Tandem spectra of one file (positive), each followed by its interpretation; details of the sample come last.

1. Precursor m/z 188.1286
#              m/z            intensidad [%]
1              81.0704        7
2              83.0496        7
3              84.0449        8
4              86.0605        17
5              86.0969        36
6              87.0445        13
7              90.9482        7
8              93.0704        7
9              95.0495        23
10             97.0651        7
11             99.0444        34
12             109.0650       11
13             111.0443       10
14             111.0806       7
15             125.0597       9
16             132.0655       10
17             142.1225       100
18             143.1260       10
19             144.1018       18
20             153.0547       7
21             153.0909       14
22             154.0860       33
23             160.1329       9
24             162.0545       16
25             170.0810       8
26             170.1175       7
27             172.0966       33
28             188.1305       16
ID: Likely formula C9H17NO3 ([M+H]+, ion C9H18NO3+). Confidence 0.79. Elutes at 0.5 min.
Fragment ions: m/z 172.0966 C8H14NO3+; m/z 170.1175 C9H16NO2+; m/z 160.1329 C8H18NO2+; m/z 154.0860 C8H12NO2+; m/z 153.0909 C9H13O2+; m/z 144.1018 C7H14NO2+; m/z 142.1225 C8H16NO+; m/z 132.0655 C5H10NO3+; m/z 125.0597 C7H9O2+; m/z 111.0806 C7H11O+; m/z 111.0443 C6H7O2+; m/z 109.0650 C7H9O+; m/z 99.0444 C5H7O2+; m/z 97.0651 C6H9O+; m/z 95.0495 C6H7O+; m/z 93.0704 C7H9+; m/z 87.0445 C4H7O2+; m/z 86.0969 C5H12N+; m/z 86.0605 C4H8NO+; m/z 84.0449 C4H6NO+; m/z 83.0496 C5H7O+; m/z 81.0704 C6H9+

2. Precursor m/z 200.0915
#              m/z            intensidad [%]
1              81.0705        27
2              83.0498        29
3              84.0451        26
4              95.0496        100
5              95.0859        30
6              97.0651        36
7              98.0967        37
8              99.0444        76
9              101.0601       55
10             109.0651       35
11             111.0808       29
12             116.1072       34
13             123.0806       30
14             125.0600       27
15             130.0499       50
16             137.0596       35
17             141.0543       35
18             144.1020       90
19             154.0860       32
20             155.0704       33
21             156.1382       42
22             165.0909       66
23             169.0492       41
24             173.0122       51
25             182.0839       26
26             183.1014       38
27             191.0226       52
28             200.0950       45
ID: Ion formula C9H14NO4+; adduct and structure open. Confidence 0.99. Elutes at 0.6 min.
Fragment ions: m/z 169.0492 C8H9O4+; m/z 155.0704 C8H11O3+; m/z 154.0860 C8H12NO2+; m/z 144.1020 C7H14NO2+; m/z 141.0543 C7H9O3+; m/z 137.0596 C8H9O2+; m/z 130.0499 C5H8NO3+; m/z 125.0600 C7H9O2+; m/z 116.1072 C6H14NO+; m/z 111.0808 C7H11O+; m/z 109.0651 C7H9O+; m/z 101.0601 C5H9O2+; m/z 99.0444 C5H7O2+; m/z 98.0967 C6H12N+; m/z 97.0651 C6H9O+; m/z 95.0859 C7H11+; m/z 95.0496 C6H7O+; m/z 84.0451 C4H6NO+; m/z 83.0498 C5H7O+; m/z 81.0705 C6H9+

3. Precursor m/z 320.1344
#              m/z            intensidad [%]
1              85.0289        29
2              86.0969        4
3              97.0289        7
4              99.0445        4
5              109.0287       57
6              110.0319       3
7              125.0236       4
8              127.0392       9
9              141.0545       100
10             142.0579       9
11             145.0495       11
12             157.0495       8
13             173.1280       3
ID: Likely formula C13H18O8 ([M+NH4]+, ion C13H22NO8+). Confidence 1.00. Elutes at 0.6 min.
Fragment ions: m/z 157.0495 C7H9O4+; m/z 145.0495 C6H9O4+; m/z 141.0545 C7H9O3+; m/z 127.0392 C6H7O3+; m/z 125.0236 C6H5O3+; m/z 109.0287 C6H5O2+; m/z 99.0445 C5H7O2+; m/z 97.0289 C5H5O2+; m/z 85.0289 C4H5O2+
Ranked candidates for C13H18O8 [M+NH4]+: Methoxybenzenediol + O-Hex, COc1cc(O)ccc1OC1OC(CO)C(O)C(O)C1O, p=0.26; COc1cc(O)cc(OC2OC(CO)C(O)C(O)C2O)c1, p=0.13; Tachioside, COc1cc(OC2OC(CO)C(O)C(O)C2O)ccc1O, p=0.12; COc1ccc(O)c(OC2OC(CO)C(O)C(O)C2O)c1, p=0.07; COc1c(O)cccc1OC1OC(CO)C(O)C(O)C1O, p=0.06; not listed, p=0.36

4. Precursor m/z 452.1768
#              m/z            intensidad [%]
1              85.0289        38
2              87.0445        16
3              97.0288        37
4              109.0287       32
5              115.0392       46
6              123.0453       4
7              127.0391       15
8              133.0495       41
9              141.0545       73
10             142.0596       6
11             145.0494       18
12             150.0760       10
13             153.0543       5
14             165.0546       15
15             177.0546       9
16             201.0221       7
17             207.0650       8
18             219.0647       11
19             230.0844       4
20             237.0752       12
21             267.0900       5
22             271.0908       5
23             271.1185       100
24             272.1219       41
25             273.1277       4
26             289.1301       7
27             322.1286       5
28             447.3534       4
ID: Likely formula C18H26O12 ([M+NH4]+, ion C18H30NO12+). Confidence 0.99. Elutes at 0.6 min.
Fragment ions: m/z 322.1286 C16H20NO6+; m/z 271.1185 C13H19O6+; m/z 237.0752 C12H13O5+; m/z 219.0647 C12H11O4+; m/z 207.0650 C11H11O4+; m/z 177.0546 C10H9O3+; m/z 165.0546 C9H9O3+; m/z 153.0543 C8H9O3+; m/z 150.0760 C5H12NO4+; m/z 145.0494 C6H9O4+; m/z 141.0545 C7H9O3+; m/z 133.0495 C5H9O4+; m/z 127.0391 C6H7O3+; m/z 115.0392 C5H7O3+; m/z 109.0287 C6H5O2+; m/z 97.0288 C5H5O2+; m/z 87.0445 C4H7O2+; m/z 85.0289 C4H5O2+

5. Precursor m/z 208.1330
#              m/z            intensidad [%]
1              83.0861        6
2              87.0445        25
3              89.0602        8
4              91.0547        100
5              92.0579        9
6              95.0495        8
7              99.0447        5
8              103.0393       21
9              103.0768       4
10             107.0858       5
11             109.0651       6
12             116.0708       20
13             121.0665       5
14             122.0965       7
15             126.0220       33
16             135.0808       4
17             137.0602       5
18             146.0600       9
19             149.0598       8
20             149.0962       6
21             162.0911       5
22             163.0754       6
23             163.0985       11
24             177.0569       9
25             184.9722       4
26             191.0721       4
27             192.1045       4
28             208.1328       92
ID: Ion formula C12H18NO2+; adduct and structure open. Confidence 0.97. Elutes at 0.7 min.
Fragment ions: m/z 208.1328 C12H18NO2+ precursor; m/z 163.0985 C10H13NO+•; m/z 163.0754 C10H11O2+; m/z 162.0911 C10H12NO+; m/z 149.0962 C10H13O+; m/z 149.0598 C9H9O2+; m/z 146.0600 C9H8NO+; m/z 137.0602 C8H9O2+; m/z 122.0965 C8H12N+; m/z 116.0708 C5H10NO2+; m/z 109.0651 C7H9O+; m/z 107.0858 C8H11+; m/z 99.0447 C5H7O2+; m/z 95.0495 C6H7O+; m/z 91.0547 C7H7+; m/z 87.0445 C4H7O2+; m/z 83.0861 C6H11+

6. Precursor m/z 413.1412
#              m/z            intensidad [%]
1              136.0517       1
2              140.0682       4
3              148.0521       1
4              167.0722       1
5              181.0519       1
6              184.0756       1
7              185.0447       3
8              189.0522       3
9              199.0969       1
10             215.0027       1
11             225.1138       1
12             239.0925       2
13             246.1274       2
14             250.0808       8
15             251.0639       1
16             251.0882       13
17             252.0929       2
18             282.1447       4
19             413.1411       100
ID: Likely formula C17H26O10 ([M+Na]+, ion C17H26NaO10+). Confidence 0.96. Elutes at 0.8 min.
Fragment ions: m/z 413.1411 C17H26NaO10+ precursor; m/z 251.0882 C11H16NaO5+; m/z 250.0808 C11H15NaO5+•; m/z 239.0925 C12H15O5+; m/z 215.0027 C4H7O10+; m/z 199.0969 C10H15O4+; m/z 189.0522 C9H10NaO3+; m/z 185.0447 C8H9O5+
Ranked candidates for C17H26O10 [M+Na]+: COc1cc(CC(O)CO)cc(OC)c1OC1OC(CO)C(O)C(O)C1O, p=0.48; not listed, p=0.52

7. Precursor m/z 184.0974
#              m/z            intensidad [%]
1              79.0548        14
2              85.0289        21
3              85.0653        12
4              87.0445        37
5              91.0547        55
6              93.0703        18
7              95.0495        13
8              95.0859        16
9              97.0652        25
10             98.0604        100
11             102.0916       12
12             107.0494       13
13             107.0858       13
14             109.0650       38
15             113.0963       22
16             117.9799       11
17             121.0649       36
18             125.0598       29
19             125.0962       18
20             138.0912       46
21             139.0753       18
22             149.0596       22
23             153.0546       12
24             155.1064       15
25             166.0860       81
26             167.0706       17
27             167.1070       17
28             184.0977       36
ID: Ion formula C9H14NO3+; adduct and structure open. Confidence 1.00. Elutes at 0.8 min.
Fragment ions: m/z 184.0977 C9H14NO3+ precursor; m/z 167.0706 C9H11O3+; m/z 166.0860 C9H12NO2+; m/z 153.0546 C8H9O3+; m/z 149.0596 C9H9O2+; m/z 139.0753 C8H11O2+; m/z 138.0912 C8H12NO+; m/z 125.0598 C7H9O2+; m/z 121.0649 C8H9O+; m/z 113.0963 C7H13O+; m/z 109.0650 C7H9O+; m/z 107.0858 C8H11+; m/z 107.0494 C7H7O+; m/z 102.0916 C5H12NO+; m/z 98.0604 C5H8NO+; m/z 97.0652 C6H9O+; m/z 95.0859 C7H11+; m/z 95.0495 C6H7O+; m/z 93.0703 C7H9+; m/z 91.0547 C7H7+; m/z 87.0445 C4H7O2+; m/z 85.0653 C5H9O+; m/z 85.0289 C4H5O2+; m/z 79.0548 C6H7+

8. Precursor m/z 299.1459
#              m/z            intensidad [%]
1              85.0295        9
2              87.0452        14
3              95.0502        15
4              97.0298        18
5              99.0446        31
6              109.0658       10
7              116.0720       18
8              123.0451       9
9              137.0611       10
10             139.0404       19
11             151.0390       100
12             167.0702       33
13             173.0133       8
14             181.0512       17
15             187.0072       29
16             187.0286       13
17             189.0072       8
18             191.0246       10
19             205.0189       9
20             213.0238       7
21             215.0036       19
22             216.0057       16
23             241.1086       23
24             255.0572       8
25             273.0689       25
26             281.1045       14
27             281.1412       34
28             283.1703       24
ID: Not annotated. Elutes at 0.8 min.

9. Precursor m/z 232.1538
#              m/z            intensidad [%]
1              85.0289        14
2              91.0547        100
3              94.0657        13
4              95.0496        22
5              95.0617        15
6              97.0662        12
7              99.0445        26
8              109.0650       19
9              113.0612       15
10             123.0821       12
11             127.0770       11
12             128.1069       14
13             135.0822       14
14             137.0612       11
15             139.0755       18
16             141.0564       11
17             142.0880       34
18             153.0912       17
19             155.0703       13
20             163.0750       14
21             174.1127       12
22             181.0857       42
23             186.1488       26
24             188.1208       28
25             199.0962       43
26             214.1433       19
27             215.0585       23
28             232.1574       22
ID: Ion formula C11H22NO4+; adduct and structure open. Confidence 0.98. Elutes at 0.8 min.
Fragment ions: m/z 214.1433 C11H20NO3+; m/z 186.1488 C10H20NO2+; m/z 174.1127 C8H16NO3+; m/z 155.0703 C8H11O3+; m/z 153.0912 C9H13O2+; m/z 139.0755 C8H11O2+; m/z 128.1069 C7H14NO+; m/z 109.0650 C7H9O+; m/z 99.0445 C5H7O2+; m/z 95.0496 C6H7O+; m/z 94.0657 C6H8N+; m/z 91.0547 C7H7+; m/z 85.0289 C4H5O2+

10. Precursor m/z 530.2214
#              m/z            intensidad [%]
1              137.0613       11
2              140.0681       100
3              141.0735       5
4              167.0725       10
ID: Unknown. Elutes at 0.9 min.

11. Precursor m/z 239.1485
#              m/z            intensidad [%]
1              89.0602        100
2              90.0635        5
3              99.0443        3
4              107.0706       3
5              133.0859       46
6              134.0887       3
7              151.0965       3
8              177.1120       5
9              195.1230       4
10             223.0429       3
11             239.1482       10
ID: Ion formula C10H23O6+; adduct and structure open. Class: Organooxygen compounds. May be an in-source fragment. Confidence 1.00. Elutes at 1.0 min.
Fragment ions: m/z 239.1482 C10H23O6+ precursor; m/z 195.1230 C8H19O5+; m/z 177.1120 C8H17O4+; m/z 133.0859 C6H13O3+; m/z 89.0602 C4H9O2+

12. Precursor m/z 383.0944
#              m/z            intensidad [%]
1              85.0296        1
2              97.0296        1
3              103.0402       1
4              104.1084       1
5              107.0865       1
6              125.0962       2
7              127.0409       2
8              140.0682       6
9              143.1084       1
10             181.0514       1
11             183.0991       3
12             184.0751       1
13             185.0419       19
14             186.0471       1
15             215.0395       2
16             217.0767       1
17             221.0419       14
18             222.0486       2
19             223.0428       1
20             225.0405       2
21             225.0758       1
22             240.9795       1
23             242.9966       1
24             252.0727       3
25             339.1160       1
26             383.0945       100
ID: Likely formula C15H20O10 ([M+Na]+, ion C15H20NaO10+). Confidence 0.98. Elutes at 1.0 min.
Fragment ions: m/z 383.0945 C15H20NaO10+ precursor; m/z 225.0758 C11H13O5+; m/z 221.0419 C9H10NaO5+; m/z 215.0395 C5H11O9+; m/z 185.0419 C6H10NaO5+; m/z 183.0991 C8H16NaO3+
Ranked candidates for C15H20O10 [M+Na]+: Glucosyringic acid, COc1cc(C(=O)O)cc(OC)c1OC1OC(CO)C(O)C(O)C1O, p=0.06; Benzoic acid + 1O, 2MeO, O-Hex, COc1cc(C(=O)OC2OC(CO)C(O)C(O)C2O)cc(OC)c1O, p=0.06; not listed, p=0.88

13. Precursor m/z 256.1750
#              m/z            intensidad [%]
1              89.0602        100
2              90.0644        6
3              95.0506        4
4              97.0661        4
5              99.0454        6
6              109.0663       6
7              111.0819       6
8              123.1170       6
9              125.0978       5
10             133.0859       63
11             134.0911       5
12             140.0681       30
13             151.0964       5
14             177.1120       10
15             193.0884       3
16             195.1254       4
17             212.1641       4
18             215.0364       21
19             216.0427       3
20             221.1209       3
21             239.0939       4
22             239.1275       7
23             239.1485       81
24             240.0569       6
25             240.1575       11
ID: Ion formula C10H26NO6+; adduct and structure open. Another ion of the same compound would help confirm this. Confidence 0.96. Elutes at 1.0 min.
Fragment ions: m/z 239.1485 C10H23O6+; m/z 177.1120 C8H17O4+; m/z 151.0964 C6H15O4+; m/z 133.0859 C6H13O3+; m/z 123.1170 C9H15+; m/z 89.0602 C4H9O2+

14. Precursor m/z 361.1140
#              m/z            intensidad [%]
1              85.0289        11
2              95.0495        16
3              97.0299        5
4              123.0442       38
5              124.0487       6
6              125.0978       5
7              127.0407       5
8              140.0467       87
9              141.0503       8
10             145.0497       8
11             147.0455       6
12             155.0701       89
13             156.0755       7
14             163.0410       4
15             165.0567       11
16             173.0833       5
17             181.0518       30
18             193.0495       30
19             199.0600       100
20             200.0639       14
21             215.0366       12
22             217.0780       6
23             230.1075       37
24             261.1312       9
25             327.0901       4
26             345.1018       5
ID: Likely formula C15H20O10 ([M+H]+, ion C15H21O10+). Class: Tannins. Confidence 0.95. Elutes at 1.0 min.
Fragment ions: m/z 199.0600 C9H11O5+; m/z 193.0495 C10H9O4+; m/z 155.0701 C8H11O3+; m/z 145.0497 C6H9O4+; m/z 140.0467 C7H8O3+•; m/z 123.0442 C7H7O2+; m/z 95.0495 C6H7O+; m/z 85.0289 C4H5O2+
Ranked candidates for C15H20O10 [M+H]+: Benzoic acid + 1O, 2MeO, O-Hex, COc1cc(C(=O)OC2OC(CO)C(O)C(O)C2O)cc(OC)c1O, p=0.29; Glucosyringic acid, COc1cc(C(=O)O)cc(OC)c1OC1OC(CO)C(O)C(O)C1O, p=0.13; not listed, p=0.58

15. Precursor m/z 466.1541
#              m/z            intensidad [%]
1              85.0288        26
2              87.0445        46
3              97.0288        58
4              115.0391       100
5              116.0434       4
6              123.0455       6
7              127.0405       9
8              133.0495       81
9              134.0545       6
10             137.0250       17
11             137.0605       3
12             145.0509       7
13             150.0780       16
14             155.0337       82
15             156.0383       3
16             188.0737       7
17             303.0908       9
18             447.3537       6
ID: Likely formula C18H24O13 ([M+NH4]+, ion C18H28NO13+). Confidence 1.00. Elutes at 1.1 min.
Fragment ions: m/z 155.0337 C7H7O4+; m/z 133.0495 C5H9O4+; m/z 115.0391 C5H7O3+; m/z 97.0288 C5H5O2+; m/z 87.0445 C4H7O2+; m/z 85.0288 C4H5O2+
Ranked candidates for C18H24O13 [M+NH4]+: O=C(OC1OC(COC2OCC(O)(CO)C2O)C(O)C(O)C1O)c1ccc(O)c(O)c1, p=0.13; O=C(O)c1ccc(O)c(OC2OC(COC3OCC(O)(CO)C3O)C(O)C(O)C2O)c1 (in silico), p=0.04; O=C(O)c1ccc(OC2OC(COC3OCC(O)(CO)C3O)C(O)C(O)C2O)c(O)c1 (in silico), p=0.04; not listed, p=0.79

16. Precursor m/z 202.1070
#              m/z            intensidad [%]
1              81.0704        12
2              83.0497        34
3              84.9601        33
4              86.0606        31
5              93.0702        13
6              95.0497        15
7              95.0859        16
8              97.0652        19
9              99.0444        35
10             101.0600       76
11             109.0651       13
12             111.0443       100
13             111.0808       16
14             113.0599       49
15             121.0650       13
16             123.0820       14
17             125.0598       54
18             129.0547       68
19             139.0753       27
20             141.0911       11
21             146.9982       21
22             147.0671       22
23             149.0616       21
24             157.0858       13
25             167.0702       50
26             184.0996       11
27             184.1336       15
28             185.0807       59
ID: Ion formula C9H16NO4+; adduct and structure open. Confidence 0.99. Elutes at 1.1 min.
Fragment ions: m/z 185.0807 C9H13O4+; m/z 167.0702 C9H11O3+; m/z 157.0858 C8H13O3+; m/z 141.0911 C8H13O2+; m/z 139.0753 C8H11O2+; m/z 129.0547 C6H9O3+; m/z 125.0598 C7H9O2+; m/z 121.0650 C8H9O+; m/z 113.0599 C6H9O2+; m/z 111.0808 C7H11O+; m/z 111.0443 C6H7O2+; m/z 109.0651 C7H9O+; m/z 101.0600 C5H9O2+; m/z 99.0444 C5H7O2+; m/z 97.0652 C6H9O+; m/z 95.0859 C7H11+; m/z 95.0497 C6H7O+; m/z 93.0702 C7H9+; m/z 83.0497 C5H7O+; m/z 81.0704 C6H9+

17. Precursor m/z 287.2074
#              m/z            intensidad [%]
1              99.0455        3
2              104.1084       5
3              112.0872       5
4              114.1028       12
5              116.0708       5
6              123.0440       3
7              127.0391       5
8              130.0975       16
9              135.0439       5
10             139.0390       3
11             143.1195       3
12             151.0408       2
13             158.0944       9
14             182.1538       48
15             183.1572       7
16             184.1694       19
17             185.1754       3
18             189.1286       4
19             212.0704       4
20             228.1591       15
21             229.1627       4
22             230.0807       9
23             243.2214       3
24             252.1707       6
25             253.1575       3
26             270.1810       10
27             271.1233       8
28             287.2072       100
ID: Best ion formula, uncertain: C13H27N4O3+. Confidence 0.57. Elutes at 1.2 min.
Fragment ions: m/z 287.2072 C13H27N4O3+ precursor; m/z 270.1810 C13H24N3O3+; m/z 252.1707 C13H22N3O2+; m/z 228.1591 C12H22NO3+; m/z 184.1694 C11H22NO+; m/z 182.1538 C11H20NO+; m/z 139.0390 C7H7O3+; m/z 135.0439 C8H7O2+; m/z 130.0975 C5H12N3O+; m/z 127.0391 C6H7O3+; m/z 123.0440 C7H7O2+; m/z 116.0708 C5H10NO2+; m/z 114.1028 C5H12N3+; m/z 112.0872 C5H10N3+

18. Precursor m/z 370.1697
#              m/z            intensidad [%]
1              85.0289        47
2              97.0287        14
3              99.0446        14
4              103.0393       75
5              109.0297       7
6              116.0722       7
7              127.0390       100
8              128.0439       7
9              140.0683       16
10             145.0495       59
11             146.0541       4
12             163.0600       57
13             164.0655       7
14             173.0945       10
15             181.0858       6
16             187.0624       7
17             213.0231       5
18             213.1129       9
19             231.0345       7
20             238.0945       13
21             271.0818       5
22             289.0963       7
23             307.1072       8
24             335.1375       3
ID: Likely formula C14H24O10 ([M+NH4]+, ion C14H28NO10+). Class: Saccharolipids. Confidence 0.98. Elutes at 1.2 min.
Fragment ions: m/z 271.0818 C12H15O7+; m/z 231.0345 C5H11O10+; m/z 213.1129 C11H17O4+; m/z 181.0858 C10H13O3+; m/z 163.0600 C6H11O5+; m/z 145.0495 C6H9O4+; m/z 127.0390 C6H7O3+; m/z 103.0393 C4H7O3+; m/z 99.0446 C5H7O2+; m/z 97.0287 C5H5O2+; m/z 85.0289 C4H5O2+
Ranked candidates for C14H24O10 [M+NH4]+: CCOC1OC(COC(=O)CC(C)(O)CC(=O)O)C(O)C(O)C1O, p=0.23; CCOC1OC(CO)C(OC(=O)CC(C)(O)CC(=O)O)C(O)C1O, p=0.07; not listed, p=0.70

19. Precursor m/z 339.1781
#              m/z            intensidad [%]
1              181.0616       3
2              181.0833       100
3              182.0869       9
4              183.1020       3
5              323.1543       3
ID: No annotation. Elutes at 1.2 min.

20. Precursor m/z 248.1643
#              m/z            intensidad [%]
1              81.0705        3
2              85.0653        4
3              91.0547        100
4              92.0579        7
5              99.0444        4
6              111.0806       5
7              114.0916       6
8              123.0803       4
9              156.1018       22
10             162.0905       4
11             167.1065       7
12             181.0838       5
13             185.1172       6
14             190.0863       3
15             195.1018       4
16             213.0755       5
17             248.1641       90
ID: Ion formula C15H22NO2+; adduct and structure open. Confidence 1.00. Elutes at 1.2 min.
Fragment ions: m/z 248.1641 C15H22NO2+ precursor; m/z 167.1065 C10H15O2+; m/z 156.1018 C8H14NO2+; m/z 114.0916 C6H12NO+; m/z 111.0806 C7H11O+; m/z 91.0547 C7H7+; m/z 85.0653 C5H9O+

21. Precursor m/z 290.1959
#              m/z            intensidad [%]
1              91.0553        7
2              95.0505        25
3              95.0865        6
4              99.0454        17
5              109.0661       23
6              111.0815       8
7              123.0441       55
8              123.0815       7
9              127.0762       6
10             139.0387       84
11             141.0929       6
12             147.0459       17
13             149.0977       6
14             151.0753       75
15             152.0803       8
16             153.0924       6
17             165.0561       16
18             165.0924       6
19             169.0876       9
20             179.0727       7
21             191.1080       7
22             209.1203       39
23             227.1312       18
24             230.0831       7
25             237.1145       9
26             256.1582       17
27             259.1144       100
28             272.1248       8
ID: No confident match or formula. Elutes at 1.3 min.

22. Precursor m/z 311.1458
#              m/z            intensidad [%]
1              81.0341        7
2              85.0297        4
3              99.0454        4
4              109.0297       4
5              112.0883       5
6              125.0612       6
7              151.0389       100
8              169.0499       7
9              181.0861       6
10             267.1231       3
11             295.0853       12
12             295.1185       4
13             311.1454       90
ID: No confident match or formula. Elutes at 1.3 min.

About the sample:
Source given for the study: drinking fountain
Instrument: Q Exactive
Preparation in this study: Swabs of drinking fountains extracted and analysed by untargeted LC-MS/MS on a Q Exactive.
Setting: public drinking fountain
Material: drinking fountain swab
Title: Wide MS Course Human Habitat Group 5
